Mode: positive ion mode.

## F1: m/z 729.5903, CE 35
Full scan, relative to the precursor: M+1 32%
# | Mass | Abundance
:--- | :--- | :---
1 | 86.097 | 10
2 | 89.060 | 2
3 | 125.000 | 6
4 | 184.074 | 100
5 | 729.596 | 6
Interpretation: Lipid SM 36:2;O2 (C41H81N2O6P, [M+H]+); chains and positions are not fixed. RT 6.5 min.
Peak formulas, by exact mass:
  729.596 C41H82N2O6P+ (precursor)
  184.074 C12H10NO+
  125.000 C2H6O4P+
  86.097 C5H12N+

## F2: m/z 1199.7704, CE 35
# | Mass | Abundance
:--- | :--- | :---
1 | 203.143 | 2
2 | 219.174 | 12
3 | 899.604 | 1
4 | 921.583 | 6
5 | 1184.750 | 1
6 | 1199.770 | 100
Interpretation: Best structure, with high confidence: Antioxidant 1010, CC(C)(C)c1cc(CCC(=O)OCC(COC(=O)CCc2cc(C(C)(C)C)c(O)c(C(C)(C)C)c2)(COC(=O)CCc2cc(C(C)(C)C)c(O)c(C(C)(C)C)c2)COC(=O)CCc2cc(C(C)(C)C)c(O)c(C(C)(C)C)c2)cc(C(C)(C)C)c1O (C73H108O12, [M+Na]+). RT 6.5 min.
Peak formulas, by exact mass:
  1199.770 C73H108NaO12+ (precursor)
  899.604 C56H83O9+
  219.174 C15H23O+ (piece *Cc1cc(C(C)(C)C)c(O)c(C(C)(C)C)c1)
  203.143 C14H19O+
Candidates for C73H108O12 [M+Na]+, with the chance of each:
  Antioxidant 1010, CC(C)(C)c1cc(CCC(=O)OCC(COC(=O)CCc2cc(C(C)(C)C)c(O)c(C(C)(C)C)c2)(COC(=O)CCc2cc(C(C)(C)C)c(O)c(C(C)(C)C)c2)COC(=O)CCc2cc(C(C)(C)C)c(O)c(C(C)(C)C)c2)cc(C(C)(C)C)c1O, p=0.92
  other, p=0.08

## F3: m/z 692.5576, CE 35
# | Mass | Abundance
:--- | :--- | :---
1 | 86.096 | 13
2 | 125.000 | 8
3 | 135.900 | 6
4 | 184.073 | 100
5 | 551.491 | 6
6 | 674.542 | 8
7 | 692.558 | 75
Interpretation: ether phosphatidylcholine; PC O-30:0; C38H78NO7P; [M+H]+. RT 6.7 min.
Peak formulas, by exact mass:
  692.558 C38H79NO7P+ (precursor)
  184.073 C5H15NO4P+
  125.000 C2H6O4P+
  86.096 C5H12N+

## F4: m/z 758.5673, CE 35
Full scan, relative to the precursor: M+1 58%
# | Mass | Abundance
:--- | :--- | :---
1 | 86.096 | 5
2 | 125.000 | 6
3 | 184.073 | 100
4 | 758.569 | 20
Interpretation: Lipid PC 34:2 (C42H80NO8P, [M+H]+); chains and positions are not fixed. RT 6.7 min.
Peak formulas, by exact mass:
  758.569 C42H81NO8P+ (precursor)
  184.073 C5H15NO4P+
  125.000 C2H6O4P+
  86.096 C5H12N+

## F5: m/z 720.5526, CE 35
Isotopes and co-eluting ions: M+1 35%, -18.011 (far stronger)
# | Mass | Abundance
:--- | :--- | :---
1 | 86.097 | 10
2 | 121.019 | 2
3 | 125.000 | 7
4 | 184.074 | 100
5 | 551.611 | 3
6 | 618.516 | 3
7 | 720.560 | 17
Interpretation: Composition C39H79NO8P+; not identified further. RT 6.7 min.
Peak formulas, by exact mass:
  720.560 C39H79NO8P+ (precursor)
  184.074 C12H10NO+
  125.000 C2H6O4P+
  86.097 C5H12N+

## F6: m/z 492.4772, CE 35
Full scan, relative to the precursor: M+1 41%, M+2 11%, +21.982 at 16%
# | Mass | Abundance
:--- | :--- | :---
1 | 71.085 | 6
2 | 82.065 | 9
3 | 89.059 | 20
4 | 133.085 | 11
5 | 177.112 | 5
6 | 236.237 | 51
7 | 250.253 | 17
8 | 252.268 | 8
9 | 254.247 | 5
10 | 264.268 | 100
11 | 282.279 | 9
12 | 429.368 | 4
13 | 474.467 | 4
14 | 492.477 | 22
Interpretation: Composition C32H62NO2+; not identified further. Likely class: Sphingolipids. RT 6.7 min.
Peak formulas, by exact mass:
  492.477 C32H62NO2+ (precursor)
  474.467 C32H60NO+ loss of H2O
  282.279 C18H36NO+
  264.268 C18H34N+
  254.247 C16H32NO+
  252.268 C17H34N+
  250.253 C17H32N+
  236.237 C16H30N+
  82.065 C5H8N+
  71.085 C5H11+

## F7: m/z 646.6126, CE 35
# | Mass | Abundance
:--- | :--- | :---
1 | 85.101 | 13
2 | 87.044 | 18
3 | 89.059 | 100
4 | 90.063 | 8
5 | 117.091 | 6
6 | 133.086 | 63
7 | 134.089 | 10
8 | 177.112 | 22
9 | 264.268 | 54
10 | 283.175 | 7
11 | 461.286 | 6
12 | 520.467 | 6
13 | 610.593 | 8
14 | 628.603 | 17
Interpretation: ceramide; Cer 18:1;O2/24:2; C42H79NO3; [M+H]+. Double-bond positions are not determined. RT 6.8 min.
Peak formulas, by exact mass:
  628.603 C42H78NO2+ loss of H2O
  264.268 C18H34N+
  117.091 C6H13O2+
  87.044 C4H7O2+
  85.101 C6H13+

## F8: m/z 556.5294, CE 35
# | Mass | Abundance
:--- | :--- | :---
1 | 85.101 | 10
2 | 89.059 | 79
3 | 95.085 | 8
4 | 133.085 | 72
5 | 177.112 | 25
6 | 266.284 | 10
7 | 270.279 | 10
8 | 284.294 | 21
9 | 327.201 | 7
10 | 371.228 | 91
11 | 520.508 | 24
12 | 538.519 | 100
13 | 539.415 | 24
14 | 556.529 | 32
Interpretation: Ion C34H70NO4+, likely [M+H]+ of C34H69NO4; structure open. RT 6.8 min.
Peak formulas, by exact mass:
  556.529 C34H70NO4+ (precursor)
  538.519 C34H68NO3+ loss of H2O
  520.508 C34H66NO2+ loss of 2 H2O
  284.294 C18H38NO+
  270.279 C17H36NO+
  266.284 C18H36N+
  95.085 C7H11+
  85.101 C6H13+

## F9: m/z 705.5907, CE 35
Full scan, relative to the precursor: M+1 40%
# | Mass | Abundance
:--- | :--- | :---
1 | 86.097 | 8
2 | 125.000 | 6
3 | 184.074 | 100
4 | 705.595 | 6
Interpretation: Composition C39H82N2O6P+; not identified further. Likely class: Sphingolipids. RT 6.9 min.
Peak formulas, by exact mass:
  705.595 C39H82N2O6P+ (precursor)
  184.074 C12H10NO+
  125.000 C2H6O4P+
  86.097 C5H12N+

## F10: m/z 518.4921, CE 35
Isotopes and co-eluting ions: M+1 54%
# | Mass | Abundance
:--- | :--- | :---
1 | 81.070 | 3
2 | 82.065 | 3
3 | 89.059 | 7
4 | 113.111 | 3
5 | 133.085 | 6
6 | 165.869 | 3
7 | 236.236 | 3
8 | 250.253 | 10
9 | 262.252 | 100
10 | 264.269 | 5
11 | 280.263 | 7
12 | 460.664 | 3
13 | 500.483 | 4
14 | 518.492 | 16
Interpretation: Ion C34H64NO2+, likely [M+H-H2O]+ of C34H65NO3; structure open. RT 6.9 min.
Peak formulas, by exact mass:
  518.492 C34H64NO2+ (precursor)
  280.263 C18H34NO+
  262.252 C18H32N+
  250.253 C17H32N+

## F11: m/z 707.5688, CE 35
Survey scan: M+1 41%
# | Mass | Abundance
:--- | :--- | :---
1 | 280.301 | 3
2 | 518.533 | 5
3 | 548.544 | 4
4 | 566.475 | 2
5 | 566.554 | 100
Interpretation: Ion C38H80N2O7P+, likely [M+H]+ of C38H79N2O7P; structure open. RT 6.9 min.

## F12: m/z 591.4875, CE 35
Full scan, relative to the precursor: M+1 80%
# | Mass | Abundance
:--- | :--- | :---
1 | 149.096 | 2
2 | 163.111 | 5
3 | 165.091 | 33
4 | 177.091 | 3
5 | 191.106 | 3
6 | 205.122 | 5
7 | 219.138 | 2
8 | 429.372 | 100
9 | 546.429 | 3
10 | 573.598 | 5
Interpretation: No confident match or formula. RT 6.9 min.

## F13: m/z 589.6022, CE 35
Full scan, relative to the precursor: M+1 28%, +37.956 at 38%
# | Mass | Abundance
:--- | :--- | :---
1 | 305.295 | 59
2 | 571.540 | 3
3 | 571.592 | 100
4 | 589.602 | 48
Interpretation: Best ion formula, uncertain: C39H77N2O+. RT 6.9 min.
Peak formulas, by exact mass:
  589.602 C39H77N2O+ (precursor)
  571.592 C39H75N2+ loss of H2O
  305.295 C20H37N2+

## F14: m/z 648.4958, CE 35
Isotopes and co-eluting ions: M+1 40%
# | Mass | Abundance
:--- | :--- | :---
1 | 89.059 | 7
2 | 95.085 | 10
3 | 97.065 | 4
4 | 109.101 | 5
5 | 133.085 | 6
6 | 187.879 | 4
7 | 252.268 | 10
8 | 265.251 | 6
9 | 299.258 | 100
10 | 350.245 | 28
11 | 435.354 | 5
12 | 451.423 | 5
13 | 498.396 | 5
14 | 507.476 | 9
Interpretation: Ion C35H71NO7P+, likely [M+H]+ of C35H70NO7P; structure open. Likely class: Glycerophospholipids. RT 6.9 min.
Peak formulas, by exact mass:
  507.476 C33H63O3+
  350.245 C17H37NO4P+
  299.258 C18H35O3+
  265.251 C18H33O+
  252.268 C17H34N+
  109.101 C8H13+
  97.065 C6H9O+
  95.085 C7H11+

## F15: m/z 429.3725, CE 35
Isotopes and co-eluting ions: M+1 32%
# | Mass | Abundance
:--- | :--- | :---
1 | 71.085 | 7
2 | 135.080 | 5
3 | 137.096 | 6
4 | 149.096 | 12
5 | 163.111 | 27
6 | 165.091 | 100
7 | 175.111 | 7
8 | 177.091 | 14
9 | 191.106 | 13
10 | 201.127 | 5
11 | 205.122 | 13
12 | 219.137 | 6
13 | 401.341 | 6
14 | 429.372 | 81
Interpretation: Composition C29H49O2+; not identified further. Likely class: Prenol lipids. RT 6.9 min.
Peak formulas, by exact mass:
  429.372 C29H49O2+ (precursor)
  401.341 C27H45O2+ loss of C2H4
  219.137 C14H19O2+
  205.122 C13H17O2+
  201.127 C14H17O+
  191.106 C12H15O2+
  177.091 C11H13O2+
  175.111 C12H15O+
  165.091 C10H13O2+
  163.111 C11H15O+
  149.096 C10H13O+
  137.096 C9H13O+
  135.080 C9H11O+
  71.085 C5H11+

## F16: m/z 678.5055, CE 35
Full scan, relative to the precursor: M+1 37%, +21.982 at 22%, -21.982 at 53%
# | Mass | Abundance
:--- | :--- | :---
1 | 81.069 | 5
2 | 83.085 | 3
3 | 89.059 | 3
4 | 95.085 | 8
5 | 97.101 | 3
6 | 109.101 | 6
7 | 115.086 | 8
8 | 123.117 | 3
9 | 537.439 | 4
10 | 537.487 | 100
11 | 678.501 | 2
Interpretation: [M+H]+ of PE 31:0, C36H72NO8P (rule-based lipid annotation). RT 7.0 min.
Peak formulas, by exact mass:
  678.501 C36H73NO8P+ (precursor)
  537.487 C34H65O4+
  109.101 C8H13+
  95.085 C7H11+
  81.069 C6H9+

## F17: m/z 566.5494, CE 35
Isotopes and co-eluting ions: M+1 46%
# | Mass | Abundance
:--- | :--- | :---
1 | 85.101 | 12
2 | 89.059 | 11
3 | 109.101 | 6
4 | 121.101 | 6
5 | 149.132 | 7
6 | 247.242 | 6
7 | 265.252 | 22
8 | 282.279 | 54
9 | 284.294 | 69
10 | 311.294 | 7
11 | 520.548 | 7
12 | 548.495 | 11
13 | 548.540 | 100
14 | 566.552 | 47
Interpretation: Ion C36H72NO3+, likely [M+H]+ of C36H71NO3; structure open. RT 7.0 min.
Peak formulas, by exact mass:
  566.552 C36H72NO3+ (precursor)
  548.540 C36H70NO2+ loss of H2O
  311.294 C20H39O2+
  284.294 C18H38NO+
  282.279 C18H36NO+
  265.252 C18H33O+
  149.132 C11H17+
  121.101 C9H13+
  109.101 C8H13+
  85.101 C6H13+
Candidates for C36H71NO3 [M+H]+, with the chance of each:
  N-stearoyl-3-ketodihydrosphingosine, CCCCCCCCCCCCCCCCCC(=O)NC(CO)C(=O)CCCCCCCCCCCCCCC, p=0.30
  other, p=0.70

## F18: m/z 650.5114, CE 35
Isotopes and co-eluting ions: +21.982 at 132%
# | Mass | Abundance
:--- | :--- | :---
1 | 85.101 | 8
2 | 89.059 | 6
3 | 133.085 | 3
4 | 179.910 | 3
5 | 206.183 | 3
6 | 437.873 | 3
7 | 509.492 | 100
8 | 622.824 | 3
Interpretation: Composition C35H73NO7P+; not identified further. RT 7.1 min.
Peak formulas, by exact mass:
  509.492 C33H65O3+
  85.101 C6H13+

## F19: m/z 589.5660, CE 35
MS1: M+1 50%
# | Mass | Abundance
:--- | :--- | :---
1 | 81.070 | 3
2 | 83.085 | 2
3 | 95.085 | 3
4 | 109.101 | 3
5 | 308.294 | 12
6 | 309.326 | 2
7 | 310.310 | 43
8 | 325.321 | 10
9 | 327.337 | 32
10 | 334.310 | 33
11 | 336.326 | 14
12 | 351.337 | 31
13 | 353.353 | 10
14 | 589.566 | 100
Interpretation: Ion C38H73N2O2+, likely [M+H]+ of C38H72N2O2; structure open. Likely class: Fatty Acyls. RT 7.1 min.
Peak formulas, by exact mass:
  589.566 C38H73N2O2+ (precursor)
  353.353 C22H45N2O+
  351.337 C22H43N2O+
  336.326 C22H42NO+
  334.310 C22H40NO+
  327.337 C20H43N2O+
  325.321 C20H41N2O+
  310.310 C20H40NO+
  309.326 C20H41N2+
  308.294 C20H38NO+
  109.101 C8H13+
  95.085 C7H11+
  83.085 C6H11+
  81.070 C6H9+
Candidates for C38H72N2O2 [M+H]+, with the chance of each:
  CCCCCC=CCC=CCCCCCCCC(=O)NCCCCNC(=O)CCCCCCCCCCCCCCC (in silico), p=0.19
  other, p=0.81

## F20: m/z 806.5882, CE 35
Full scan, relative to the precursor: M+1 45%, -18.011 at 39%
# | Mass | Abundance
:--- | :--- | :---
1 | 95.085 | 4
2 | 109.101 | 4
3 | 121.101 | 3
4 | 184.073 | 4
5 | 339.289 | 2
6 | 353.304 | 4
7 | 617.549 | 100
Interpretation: phosphatidylglycerol (or its isomer BMP); PG 37:2; C43H81O10P; [M+NH4]+. RT 7.1 min.
Peak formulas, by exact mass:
  617.549 C40H73O4+
  95.085 C7H11+

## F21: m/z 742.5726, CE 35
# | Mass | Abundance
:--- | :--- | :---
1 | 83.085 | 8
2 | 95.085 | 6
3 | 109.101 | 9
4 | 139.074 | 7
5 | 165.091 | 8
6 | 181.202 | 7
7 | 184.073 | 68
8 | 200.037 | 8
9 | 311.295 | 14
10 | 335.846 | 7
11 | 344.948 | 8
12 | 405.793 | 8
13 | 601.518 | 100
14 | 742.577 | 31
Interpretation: [M+H]+ of PC O-34:3, C42H80NO7P (rule-based lipid annotation). RT 7.2 min.
Peak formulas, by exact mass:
  742.577 C42H81NO7P+ (precursor)
  601.518 C39H69O4+
  184.073 C5H15NO4P+
  165.091 C10H13O2+
  139.074 C8H11O2+
  109.101 C8H13+
  95.085 C7H11+
  83.085 C6H11+

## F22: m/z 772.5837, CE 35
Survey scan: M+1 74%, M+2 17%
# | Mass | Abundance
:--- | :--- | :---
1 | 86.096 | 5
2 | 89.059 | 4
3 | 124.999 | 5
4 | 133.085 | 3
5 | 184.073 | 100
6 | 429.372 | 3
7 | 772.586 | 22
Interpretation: Composition C43H83NO8P+; not identified further. Likely class: Glycerophospholipids. RT 7.2 min.
Peak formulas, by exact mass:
  772.586 C43H83NO8P+ (precursor)
  184.073 C5H15NO4P+
  124.999 C2H6O4P+
  86.096 C5H12N+

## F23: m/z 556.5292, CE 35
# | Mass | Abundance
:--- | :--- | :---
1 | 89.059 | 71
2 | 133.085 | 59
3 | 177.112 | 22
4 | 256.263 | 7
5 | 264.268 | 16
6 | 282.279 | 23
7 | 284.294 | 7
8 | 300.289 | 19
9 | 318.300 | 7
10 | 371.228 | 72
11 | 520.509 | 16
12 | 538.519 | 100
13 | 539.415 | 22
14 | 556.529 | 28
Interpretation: Ion C34H70NO4+, likely [M+H]+ of C34H69NO4; structure open. RT 7.2 min.
Peak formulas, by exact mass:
  556.529 C34H70NO4+ (precursor)
  538.519 C34H68NO3+ loss of H2O
  520.509 C34H66NO2+ loss of 2 H2O
  318.300 C18H40NO3+
  300.289 C18H38NO2+
  284.294 C18H38NO+
  282.279 C18H36NO+
  264.268 C18H34N+
  256.263 C16H34NO+

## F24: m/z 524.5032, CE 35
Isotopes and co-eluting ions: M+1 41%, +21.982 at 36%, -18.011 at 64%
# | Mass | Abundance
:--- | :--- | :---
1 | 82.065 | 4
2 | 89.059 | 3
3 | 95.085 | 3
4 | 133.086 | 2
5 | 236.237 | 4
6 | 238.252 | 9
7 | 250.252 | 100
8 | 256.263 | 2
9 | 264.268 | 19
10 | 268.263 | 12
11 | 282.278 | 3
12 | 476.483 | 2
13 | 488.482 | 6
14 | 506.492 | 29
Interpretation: Ion C33H66NO3+, likely [M+H]+ of C33H65NO3; structure open. Likely class: Sphingolipids. RT 7.2 min.
Peak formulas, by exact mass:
  506.492 C33H64NO2+ loss of H2O
  488.482 C33H62NO+ loss of 2 H2O
  268.263 C17H34NO+
  264.268 C18H34N+
  250.252 C17H32N+
  238.252 C16H32N+

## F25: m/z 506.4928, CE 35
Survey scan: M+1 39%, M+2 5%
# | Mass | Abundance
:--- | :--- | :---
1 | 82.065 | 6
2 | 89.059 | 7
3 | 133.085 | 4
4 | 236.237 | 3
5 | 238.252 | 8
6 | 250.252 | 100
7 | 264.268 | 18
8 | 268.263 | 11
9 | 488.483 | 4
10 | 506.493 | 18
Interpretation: Composition C33H64NO2+; not identified further. Likely class: Sphingolipids. RT 7.3 min.
Peak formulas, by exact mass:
  506.493 C33H64NO2+ (precursor)
  488.483 C33H62NO+ loss of H2O
  268.263 C17H34NO+
  264.268 C18H34N+
  250.252 C17H32N+
  238.252 C16H32N+
  82.065 C5H8N+

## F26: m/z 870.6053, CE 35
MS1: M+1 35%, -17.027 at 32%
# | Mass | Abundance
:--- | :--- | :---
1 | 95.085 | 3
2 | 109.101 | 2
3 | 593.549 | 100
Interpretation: phosphatidylinositol; PI 35:0; C44H85O13P; [M+NH4]+. Sum composition; the individual chains are not resolved. RT 7.3 min.
Peak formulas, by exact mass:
  593.549 C38H73O4+

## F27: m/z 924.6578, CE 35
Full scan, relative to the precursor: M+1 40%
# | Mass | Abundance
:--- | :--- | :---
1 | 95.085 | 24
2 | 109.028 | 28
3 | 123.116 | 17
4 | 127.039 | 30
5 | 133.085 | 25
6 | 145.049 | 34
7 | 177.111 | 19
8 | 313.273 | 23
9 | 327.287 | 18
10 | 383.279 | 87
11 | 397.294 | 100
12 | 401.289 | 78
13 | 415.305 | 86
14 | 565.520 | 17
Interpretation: [M+NH4]+ of DGDG 16:0_17:0, C48H90O15 (rule-based lipid annotation). RT 7.3 min.
Peak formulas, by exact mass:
  415.305 C23H43O6+
  401.289 C22H41O6+
  397.294 C23H41O5+
  383.279 C22H39O5+
  327.287 C20H39O3+
  313.273 C19H37O3+
  177.111 C8H17O4+
  145.049 C6H9O4+
  127.039 C6H7O3+
  123.116 C9H15+
  109.028 C6H5O2+
  95.085 C7H11+

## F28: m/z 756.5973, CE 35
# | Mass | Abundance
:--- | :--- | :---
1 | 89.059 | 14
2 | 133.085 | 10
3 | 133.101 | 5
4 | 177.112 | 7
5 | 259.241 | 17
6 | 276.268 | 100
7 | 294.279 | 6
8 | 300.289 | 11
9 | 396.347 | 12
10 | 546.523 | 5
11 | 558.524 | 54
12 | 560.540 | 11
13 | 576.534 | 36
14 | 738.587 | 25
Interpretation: Ion C43H82NO9+, likely [M+H]+ of C43H81NO9; structure open. Likely class: Sphingolipids. RT 7.3 min.
Peak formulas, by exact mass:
  738.587 C43H80NO8+ loss of H2O
  576.534 C37H70NO3+
  560.540 C37H70NO2+
  558.524 C37H68NO2+
  546.523 C36H68NO2+
  396.347 C24H46NO3+
  300.289 C18H38NO2+
  294.279 C19H36NO+
  276.268 C19H34N+
  259.241 C19H31+

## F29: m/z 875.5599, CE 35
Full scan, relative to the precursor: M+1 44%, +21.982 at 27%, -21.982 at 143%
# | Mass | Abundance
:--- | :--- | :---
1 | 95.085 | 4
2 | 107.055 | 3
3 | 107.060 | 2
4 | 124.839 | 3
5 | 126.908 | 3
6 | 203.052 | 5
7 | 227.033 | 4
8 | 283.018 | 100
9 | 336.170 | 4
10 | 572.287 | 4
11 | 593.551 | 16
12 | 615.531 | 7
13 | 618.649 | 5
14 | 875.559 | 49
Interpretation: Ion C44H85NaO13P+, likely [M+Na]+ of C44H85O13P; structure open. Likely class: Glycerophospholipids. RT 7.3 min.
Peak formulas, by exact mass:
  875.559 C44H85NaO13P+ (precursor)
  283.018 C6H13NaO9P+
  227.033 C13H7O4+
  203.052 C6H12NaO6+

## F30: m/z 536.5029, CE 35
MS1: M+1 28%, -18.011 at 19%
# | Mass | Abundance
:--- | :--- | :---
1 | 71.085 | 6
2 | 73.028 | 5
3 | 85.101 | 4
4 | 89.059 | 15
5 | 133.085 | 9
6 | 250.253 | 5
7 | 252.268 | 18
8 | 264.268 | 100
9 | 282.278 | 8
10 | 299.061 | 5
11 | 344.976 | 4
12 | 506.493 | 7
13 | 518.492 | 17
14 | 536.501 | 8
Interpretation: [M+H]+ of Cer 18:1;O2/16:1, C34H65NO3 (rule-based lipid annotation). Double-bond positions are not determined. RT 7.3 min.
Peak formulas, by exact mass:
  536.501 C34H66NO3+ (precursor)
  518.492 C34H64NO2+ loss of H2O
  506.493 C33H64NO2+ loss of CH2O
  282.278 C18H36NO+
  264.268 C18H34N+
  252.268 C17H34N+
  250.253 C17H32N+
  73.028 C3H5O2+
  71.085 C5H11+

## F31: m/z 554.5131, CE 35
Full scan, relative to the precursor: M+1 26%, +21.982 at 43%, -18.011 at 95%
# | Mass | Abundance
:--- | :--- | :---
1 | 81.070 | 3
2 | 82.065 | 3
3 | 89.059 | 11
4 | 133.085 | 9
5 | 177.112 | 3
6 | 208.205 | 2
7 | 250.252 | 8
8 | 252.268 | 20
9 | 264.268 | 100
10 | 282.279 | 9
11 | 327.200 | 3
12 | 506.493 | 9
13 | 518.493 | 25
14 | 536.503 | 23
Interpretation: Ion C34H68NO4+, likely [M+H]+ of C34H67NO4; structure open. RT 7.3 min.
Peak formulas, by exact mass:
  536.503 C34H66NO3+ loss of H2O
  518.493 C34H64NO2+ loss of 2 H2O
  506.493 C33H64NO2+ loss of CH4O2
  282.279 C18H36NO+
  264.268 C18H34N+
  252.268 C17H34N+
  250.252 C17H32N+

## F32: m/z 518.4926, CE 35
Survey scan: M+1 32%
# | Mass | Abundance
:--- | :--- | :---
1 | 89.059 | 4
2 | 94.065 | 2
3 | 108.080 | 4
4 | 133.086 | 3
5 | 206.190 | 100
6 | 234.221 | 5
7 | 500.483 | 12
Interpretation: Composition C34H64NO2+; not identified further. Likely class: Fatty Acyls. RT 7.4 min.
Peak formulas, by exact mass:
  500.483 C34H62NO+ loss of H2O
  234.221 C16H28N+
  206.190 C14H24N+
  108.080 C7H10N+

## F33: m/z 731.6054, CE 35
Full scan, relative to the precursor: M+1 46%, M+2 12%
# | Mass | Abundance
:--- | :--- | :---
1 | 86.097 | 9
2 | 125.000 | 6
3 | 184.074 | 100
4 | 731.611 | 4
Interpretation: Composition C41H84N2O6P+; not identified further. RT 7.4 min.
Peak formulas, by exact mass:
  731.611 C41H84N2O6P+ (precursor)
  184.074 C12H10NO+
  125.000 C2H6O4P+
  86.097 C5H12N+

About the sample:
Organism: Homo sapiens
MS platform: Obitrap ID-X Tribrid
Study design: Human tibial bone from four body donors was sampled fresh and again after skeletonisation outdoors at several post-mortem intervals. Metabolomics and lipidomics were run to find markers that separate fresh from decomposed bone and estimate the post-mortem interval.
Time: 219 days post-mortem
Decomposition stage: Skeletonised
Clinical group: deceased body donor
Method: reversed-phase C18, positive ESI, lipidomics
Material: tibial bone
Project: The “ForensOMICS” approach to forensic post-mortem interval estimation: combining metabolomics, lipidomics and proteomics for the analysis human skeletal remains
